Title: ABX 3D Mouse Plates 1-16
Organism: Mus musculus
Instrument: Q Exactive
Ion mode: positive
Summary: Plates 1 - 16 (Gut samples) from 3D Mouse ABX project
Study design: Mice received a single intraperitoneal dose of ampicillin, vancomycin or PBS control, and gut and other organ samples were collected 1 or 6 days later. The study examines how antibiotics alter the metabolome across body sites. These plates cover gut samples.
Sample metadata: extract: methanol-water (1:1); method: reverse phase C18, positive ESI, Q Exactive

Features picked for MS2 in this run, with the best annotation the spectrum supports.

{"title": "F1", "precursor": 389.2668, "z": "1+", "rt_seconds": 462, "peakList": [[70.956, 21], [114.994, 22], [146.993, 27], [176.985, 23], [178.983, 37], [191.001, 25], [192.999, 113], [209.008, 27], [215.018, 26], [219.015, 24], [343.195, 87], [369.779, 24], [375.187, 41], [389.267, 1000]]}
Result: Not annotated.

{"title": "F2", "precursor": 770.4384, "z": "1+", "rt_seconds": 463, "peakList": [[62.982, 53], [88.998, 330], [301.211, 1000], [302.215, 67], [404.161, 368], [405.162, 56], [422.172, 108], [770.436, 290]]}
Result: Unassigned.

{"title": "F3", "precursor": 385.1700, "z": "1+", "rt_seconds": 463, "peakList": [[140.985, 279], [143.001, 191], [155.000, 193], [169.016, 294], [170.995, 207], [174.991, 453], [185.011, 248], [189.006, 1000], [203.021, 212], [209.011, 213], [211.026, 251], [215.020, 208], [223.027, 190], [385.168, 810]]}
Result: No annotation.

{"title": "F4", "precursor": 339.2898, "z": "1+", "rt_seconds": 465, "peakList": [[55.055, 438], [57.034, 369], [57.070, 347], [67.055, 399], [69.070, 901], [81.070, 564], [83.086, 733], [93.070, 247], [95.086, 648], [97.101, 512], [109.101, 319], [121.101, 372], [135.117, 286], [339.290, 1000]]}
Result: The ion is C21H39O3+. Confidence 1.00.
Annotated peaks: m/z 55.055 C4H7+; m/z 57.034 C3H5O+; m/z 57.070 C4H9+; m/z 67.055 C5H7+; m/z 69.070 C5H9+; m/z 81.070 C6H9+; m/z 83.086 C6H11+; m/z 93.070 C7H9+; m/z 95.086 C7H11+; m/z 97.101 C7H13+; m/z 109.101 C8H13+; m/z 121.101 C9H13+; m/z 135.117 C10H15+; m/z 339.290 C21H39O3+ precursor

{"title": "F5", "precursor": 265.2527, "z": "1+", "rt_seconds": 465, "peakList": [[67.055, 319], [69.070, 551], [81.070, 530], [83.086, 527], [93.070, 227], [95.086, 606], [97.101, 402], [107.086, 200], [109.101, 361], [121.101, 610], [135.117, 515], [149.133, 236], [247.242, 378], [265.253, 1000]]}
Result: The ion is C18H33O+. Confidence 1.00.
Annotated peaks: m/z 67.055 C5H7+; m/z 69.070 C5H9+; m/z 81.070 C6H9+; m/z 83.086 C6H11+; m/z 93.070 C7H9+; m/z 95.086 C7H11+; m/z 97.101 C7H13+; m/z 107.086 C8H11+; m/z 109.101 C8H13+; m/z 121.101 C9H13+; m/z 135.117 C10H15+; m/z 149.133 C11H17+; m/z 247.242 C18H31+; m/z 265.253 C18H33O+ precursor

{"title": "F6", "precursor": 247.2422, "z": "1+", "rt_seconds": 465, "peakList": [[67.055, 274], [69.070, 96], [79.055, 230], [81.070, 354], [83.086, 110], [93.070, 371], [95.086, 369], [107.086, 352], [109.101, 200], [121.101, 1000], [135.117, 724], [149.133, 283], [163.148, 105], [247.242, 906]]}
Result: The ion is C18H31+. Confidence 1.00.
Annotated peaks: m/z 67.055 C5H7+; m/z 69.070 C5H9+; m/z 79.055 C6H7+; m/z 81.070 C6H9+; m/z 83.086 C6H11+; m/z 93.070 C7H9+; m/z 95.086 C7H11+; m/z 107.086 C8H11+; m/z 109.101 C8H13+; m/z 121.101 C9H13+; m/z 135.117 C10H15+; m/z 149.133 C11H17+; m/z 163.148 C12H19+; m/z 247.242 C18H31+ precursor

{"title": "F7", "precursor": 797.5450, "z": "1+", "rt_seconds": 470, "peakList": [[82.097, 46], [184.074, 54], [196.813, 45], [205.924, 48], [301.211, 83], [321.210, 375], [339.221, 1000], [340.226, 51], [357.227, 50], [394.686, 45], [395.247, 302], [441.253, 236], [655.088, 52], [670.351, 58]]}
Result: Unknown.

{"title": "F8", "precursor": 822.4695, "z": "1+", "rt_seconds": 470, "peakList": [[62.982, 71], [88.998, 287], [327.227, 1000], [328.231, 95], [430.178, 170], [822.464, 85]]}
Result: Not annotated.

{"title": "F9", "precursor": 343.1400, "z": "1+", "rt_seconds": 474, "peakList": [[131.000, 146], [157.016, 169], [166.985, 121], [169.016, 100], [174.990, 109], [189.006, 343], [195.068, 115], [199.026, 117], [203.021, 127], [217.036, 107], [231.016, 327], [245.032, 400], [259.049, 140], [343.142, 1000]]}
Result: No annotation.

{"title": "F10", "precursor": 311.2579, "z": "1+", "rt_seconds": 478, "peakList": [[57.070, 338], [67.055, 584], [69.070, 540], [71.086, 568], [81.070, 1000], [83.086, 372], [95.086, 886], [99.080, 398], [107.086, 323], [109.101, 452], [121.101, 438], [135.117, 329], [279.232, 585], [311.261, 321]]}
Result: The ion is C19H35O3+. Confidence 1.00.
Annotated peaks: m/z 57.070 C4H9+; m/z 67.055 C5H7+; m/z 69.070 C5H9+; m/z 71.086 C5H11+; m/z 81.070 C6H9+; m/z 83.086 C6H11+; m/z 95.086 C7H11+; m/z 99.080 C6H11O+; m/z 107.086 C8H11+; m/z 109.101 C8H13+; m/z 121.101 C9H13+; m/z 135.117 C10H15+; m/z 279.232 C18H31O2+; m/z 311.261 C19H35O3+ precursor

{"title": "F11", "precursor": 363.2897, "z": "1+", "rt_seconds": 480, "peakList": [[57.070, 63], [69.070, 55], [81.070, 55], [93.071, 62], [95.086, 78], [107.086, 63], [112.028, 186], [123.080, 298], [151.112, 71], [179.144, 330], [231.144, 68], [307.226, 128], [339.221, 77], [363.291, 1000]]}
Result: The ion is C23H39O3+. Likely class: Fatty Acyls. Confidence 1.00.
Annotated peaks: m/z 57.070 C4H9+; m/z 69.070 C5H9+; m/z 81.070 C6H9+; m/z 93.071 C7H9+; m/z 95.086 C7H11+; m/z 107.086 C8H11+; m/z 123.080 C8H11O+; m/z 151.112 C10H15O+; m/z 179.144 C12H19O+; m/z 363.291 C23H39O3+ precursor

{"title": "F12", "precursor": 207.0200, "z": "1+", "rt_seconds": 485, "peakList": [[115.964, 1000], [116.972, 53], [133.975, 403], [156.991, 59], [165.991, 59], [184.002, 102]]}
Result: No confident match or formula.

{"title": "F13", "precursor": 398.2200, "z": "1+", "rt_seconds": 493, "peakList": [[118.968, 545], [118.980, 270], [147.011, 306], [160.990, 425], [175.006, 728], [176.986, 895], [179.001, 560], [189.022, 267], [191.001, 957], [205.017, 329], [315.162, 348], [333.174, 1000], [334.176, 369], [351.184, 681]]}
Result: Not annotated.

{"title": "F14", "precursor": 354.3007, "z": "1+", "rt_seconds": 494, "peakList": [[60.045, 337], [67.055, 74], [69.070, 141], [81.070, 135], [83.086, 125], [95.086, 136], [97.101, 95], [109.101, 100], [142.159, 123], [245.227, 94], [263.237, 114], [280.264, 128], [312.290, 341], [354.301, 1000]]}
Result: The ion is C21H40NO3+. Confidence 1.00.
Annotated peaks: m/z 60.045 C2H6NO+; m/z 67.055 C5H7+; m/z 69.070 C5H9+; m/z 81.070 C6H9+; m/z 83.086 C6H11+; m/z 95.086 C7H11+; m/z 97.101 C7H13+; m/z 109.101 C8H13+; m/z 142.159 C9H20N+; m/z 245.227 C18H29+; m/z 263.237 C18H31O+; m/z 280.264 C18H34NO+; m/z 312.290 C19H38NO2+; m/z 354.301 C21H40NO3+ precursor

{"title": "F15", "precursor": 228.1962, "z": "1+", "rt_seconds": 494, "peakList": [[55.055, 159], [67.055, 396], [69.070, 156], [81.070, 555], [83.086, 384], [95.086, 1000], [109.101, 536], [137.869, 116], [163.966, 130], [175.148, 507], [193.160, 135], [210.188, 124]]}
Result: The ion is C13H26NO2+. Confidence 1.00.
Annotated peaks: m/z 55.055 C4H7+; m/z 67.055 C5H7+; m/z 69.070 C5H9+; m/z 81.070 C6H9+; m/z 83.086 C6H11+; m/z 95.086 C7H11+; m/z 109.101 C8H13+; m/z 175.148 C13H19+

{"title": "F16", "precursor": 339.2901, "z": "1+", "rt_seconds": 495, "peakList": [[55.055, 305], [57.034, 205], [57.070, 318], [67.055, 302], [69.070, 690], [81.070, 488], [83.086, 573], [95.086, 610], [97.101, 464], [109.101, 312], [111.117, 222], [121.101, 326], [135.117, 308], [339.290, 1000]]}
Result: Likely formula C21H40O4 ([M+H-H2O]+, ion C21H39O3+). Confidence 0.98.
Annotated peaks: m/z 55.055 C4H7+; m/z 57.034 C3H5O+; m/z 57.070 C4H9+; m/z 67.055 C5H7+; m/z 69.070 C5H9+; m/z 81.070 C6H9+; m/z 83.086 C6H11+; m/z 95.086 C7H11+; m/z 97.101 C7H13+; m/z 109.101 C8H13+; m/z 111.117 C8H15+; m/z 121.101 C9H13+; m/z 135.117 C10H15+; m/z 339.290 C21H39O3+ precursor

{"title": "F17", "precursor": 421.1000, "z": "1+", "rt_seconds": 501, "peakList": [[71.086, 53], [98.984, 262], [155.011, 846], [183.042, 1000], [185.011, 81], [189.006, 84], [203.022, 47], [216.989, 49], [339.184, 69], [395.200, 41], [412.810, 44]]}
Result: Unknown.

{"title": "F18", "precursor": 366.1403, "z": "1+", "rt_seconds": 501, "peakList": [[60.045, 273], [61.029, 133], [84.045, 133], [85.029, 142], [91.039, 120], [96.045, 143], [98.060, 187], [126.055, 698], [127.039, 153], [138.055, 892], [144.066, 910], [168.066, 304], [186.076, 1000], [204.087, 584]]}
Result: The ion is C14H24NO10+. Confidence 1.00.
Annotated peaks: m/z 60.045 C2H6NO+; m/z 61.029 C2H5O2+; m/z 84.045 C4H6NO+; m/z 85.029 C4H5O2+; m/z 91.039 C3H7O3+; m/z 96.045 C5H6NO+; m/z 98.060 C5H8NO+; m/z 126.055 C6H8NO2+; m/z 127.039 C6H7O3+; m/z 138.055 C7H8NO2+; m/z 144.066 C6H10NO3+; m/z 168.066 C8H10NO3+; m/z 186.076 C8H12NO4+; m/z 204.087 C8H14NO5+

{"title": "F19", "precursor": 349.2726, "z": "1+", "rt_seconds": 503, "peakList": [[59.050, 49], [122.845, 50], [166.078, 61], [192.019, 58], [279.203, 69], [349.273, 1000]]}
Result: Unknown.

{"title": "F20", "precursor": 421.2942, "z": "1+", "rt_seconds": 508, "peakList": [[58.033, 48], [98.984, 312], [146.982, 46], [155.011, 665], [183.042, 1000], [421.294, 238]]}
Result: No annotation.

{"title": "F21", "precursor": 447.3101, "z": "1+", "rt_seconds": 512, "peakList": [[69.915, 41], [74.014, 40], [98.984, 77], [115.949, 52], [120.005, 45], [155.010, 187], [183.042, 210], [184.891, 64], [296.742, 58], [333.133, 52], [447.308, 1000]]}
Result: Unknown.

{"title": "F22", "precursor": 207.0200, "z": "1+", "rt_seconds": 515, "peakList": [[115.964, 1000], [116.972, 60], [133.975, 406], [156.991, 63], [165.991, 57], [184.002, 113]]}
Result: Unknown.

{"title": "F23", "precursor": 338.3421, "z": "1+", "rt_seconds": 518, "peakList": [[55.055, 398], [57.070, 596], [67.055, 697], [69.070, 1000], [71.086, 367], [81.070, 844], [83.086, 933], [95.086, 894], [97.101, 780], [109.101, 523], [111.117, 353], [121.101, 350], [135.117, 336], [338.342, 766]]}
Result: FA 22:1 amide, C22H43NO, [M+H]+ (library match).
Annotated peaks: m/z 55.055 C4H7+; m/z 57.070 C4H9+; m/z 67.055 C5H7+; m/z 69.070 C5H9+; m/z 71.086 C5H11+; m/z 81.070 C6H9+; m/z 83.086 C6H11+; m/z 95.086 C7H11+; m/z 97.101 C7H13+; m/z 109.101 C8H13+; m/z 111.117 C8H15+; m/z 121.101 C9H13+; m/z 135.117 C10H15+; m/z 338.342 C22H44NO+ precursor

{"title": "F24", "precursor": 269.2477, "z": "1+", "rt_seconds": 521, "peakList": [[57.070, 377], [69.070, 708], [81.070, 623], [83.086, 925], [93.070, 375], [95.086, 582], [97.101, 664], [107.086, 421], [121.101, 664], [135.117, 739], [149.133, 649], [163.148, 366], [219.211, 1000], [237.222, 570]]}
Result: The ion is C17H33O2+. Likely class: Fatty Acyls. Confidence 1.00.
Candidates for C17H34O3 [M+H-H2O]+, with the chance of each: methyl 7-hydroxyhexadecanoate, CCCCCCCCCC(O)CCCCCC(=O)OC (0.07); methyl 10-hydroxyhexadecanoate, CCCCCCC(O)CCCCCCCCC(=O)OC (0.07); methyl 8-hydroxyhexadecanoate, CCCCCCCCC(O)CCCCCCC(=O)OC (0.06); methyl 6-hydroxyhexadecanoate, CCCCCCCCCCC(O)CCCCC(=O)OC (0.05); methyl 9-hydroxyhexadecanoate, CCCCCCCC(O)CCCCCCCC(=O)OC (0.03); other (0.72)
Annotated peaks: m/z 57.070 C4H9+; m/z 69.070 C5H9+; m/z 81.070 C6H9+; m/z 83.086 C6H11+; m/z 93.070 C7H9+; m/z 95.086 C7H11+; m/z 97.101 C7H13+; m/z 107.086 C8H11+; m/z 121.101 C9H13+; m/z 135.117 C10H15+; m/z 219.211 C16H27+; m/z 237.222 C16H29O+

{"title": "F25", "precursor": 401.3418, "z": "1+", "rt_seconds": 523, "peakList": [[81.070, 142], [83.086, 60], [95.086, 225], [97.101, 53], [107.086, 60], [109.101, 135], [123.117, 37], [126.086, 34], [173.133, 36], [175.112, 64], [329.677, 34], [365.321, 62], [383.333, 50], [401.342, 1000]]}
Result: The ion is C27H45O2+. Confidence 1.00.
Annotated peaks: m/z 81.070 C6H9+; m/z 83.086 C6H11+; m/z 95.086 C7H11+; m/z 97.101 C7H13+; m/z 107.086 C8H11+; m/z 109.101 C8H13+; m/z 123.117 C9H15+; m/z 173.133 C13H17+; m/z 175.112 C12H15O+; m/z 365.321 C27H41+; m/z 383.333 C27H43O+; m/z 401.342 C27H45O2+ precursor

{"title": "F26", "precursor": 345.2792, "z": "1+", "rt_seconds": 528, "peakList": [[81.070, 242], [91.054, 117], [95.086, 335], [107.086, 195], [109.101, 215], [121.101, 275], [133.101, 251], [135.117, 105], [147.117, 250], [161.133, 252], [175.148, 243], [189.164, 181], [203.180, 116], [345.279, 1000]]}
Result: The ion is C23H37O2+. Confidence 1.00.
Annotated peaks: m/z 81.070 C6H9+; m/z 91.054 C7H7+; m/z 95.086 C7H11+; m/z 107.086 C8H11+; m/z 109.101 C8H13+; m/z 121.101 C9H13+; m/z 133.101 C10H13+; m/z 135.117 C10H15+; m/z 147.117 C11H15+; m/z 161.133 C12H17+; m/z 175.148 C13H19+; m/z 189.164 C14H21+; m/z 203.180 C15H23+; m/z 345.279 C23H37O2+ precursor

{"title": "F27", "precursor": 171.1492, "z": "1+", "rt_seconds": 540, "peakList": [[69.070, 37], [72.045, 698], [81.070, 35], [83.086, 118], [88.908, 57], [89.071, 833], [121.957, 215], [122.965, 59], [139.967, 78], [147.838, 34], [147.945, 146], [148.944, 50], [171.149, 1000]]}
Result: Likely formula C9H18N2O ([M+H]+, ion C9H19N2O+). Confidence 0.98.
Candidates for C9H18N2O [M+H]+, with the chance of each: 3-Cyclohexyl-1,1-dimethylurea, CN(C)C(=O)NC1CCCCC1 (0.49); other (0.51)
Annotated peaks: m/z 69.070 C5H9+; m/z 72.045 C3H6NO+; m/z 81.070 C6H9+; m/z 83.086 C6H11+; m/z 89.071 C3H9N2O+; m/z 171.149 C9H19N2O+ precursor

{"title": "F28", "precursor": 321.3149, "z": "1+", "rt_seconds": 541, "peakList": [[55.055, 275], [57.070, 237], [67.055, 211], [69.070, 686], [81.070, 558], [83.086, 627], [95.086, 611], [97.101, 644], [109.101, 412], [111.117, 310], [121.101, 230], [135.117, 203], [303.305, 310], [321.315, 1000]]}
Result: The ion is C22H41O+. Confidence 1.00.
Annotated peaks: m/z 55.055 C4H7+; m/z 57.070 C4H9+; m/z 67.055 C5H7+; m/z 69.070 C5H9+; m/z 81.070 C6H9+; m/z 83.086 C6H11+; m/z 95.086 C7H11+; m/z 97.101 C7H13+; m/z 109.101 C8H13+; m/z 111.117 C8H15+; m/z 121.101 C9H13+; m/z 135.117 C10H15+; m/z 303.305 C22H39+; m/z 321.315 C22H41O+ precursor

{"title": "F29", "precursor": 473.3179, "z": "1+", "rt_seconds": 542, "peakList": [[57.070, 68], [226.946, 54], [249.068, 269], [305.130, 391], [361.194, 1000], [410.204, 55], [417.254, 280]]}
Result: Likely formula C29H45O3P ([M+H]+, ion C29H46O3P+). Likely class: Benzene and substituted derivatives. Confidence 0.91.
Candidates for C29H45O3P [M+H]+, with the chance of each: CC(C)(C)c1ccc(OP(C)(=O)Oc2ccc(C(C)(C)C)cc2C(C)(C)C)c(C(C)(C)C)c1 (0.25); bis(2,4-ditert-butylphenyl) methyl phosphite, COP(Oc1ccc(C(C)(C)C)cc1C(C)(C)C)Oc1ccc(C(C)(C)C)cc1C(C)(C)C (0.14); Cc1cc(C(C)(C)C)c(OP(O)Oc2ccc(C(C)(C)C)cc2C(C)(C)C)c(C(C)(C)C)c1 (0.11); other (0.50)
Annotated peaks: m/z 57.070 C4H9+; m/z 249.068 C13H14O3P+; m/z 305.130 C17H22O3P+; m/z 361.194 C21H30O3P+

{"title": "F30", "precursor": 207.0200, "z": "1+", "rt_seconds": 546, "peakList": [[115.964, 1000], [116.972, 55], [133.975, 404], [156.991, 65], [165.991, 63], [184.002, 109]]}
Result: Unassigned.
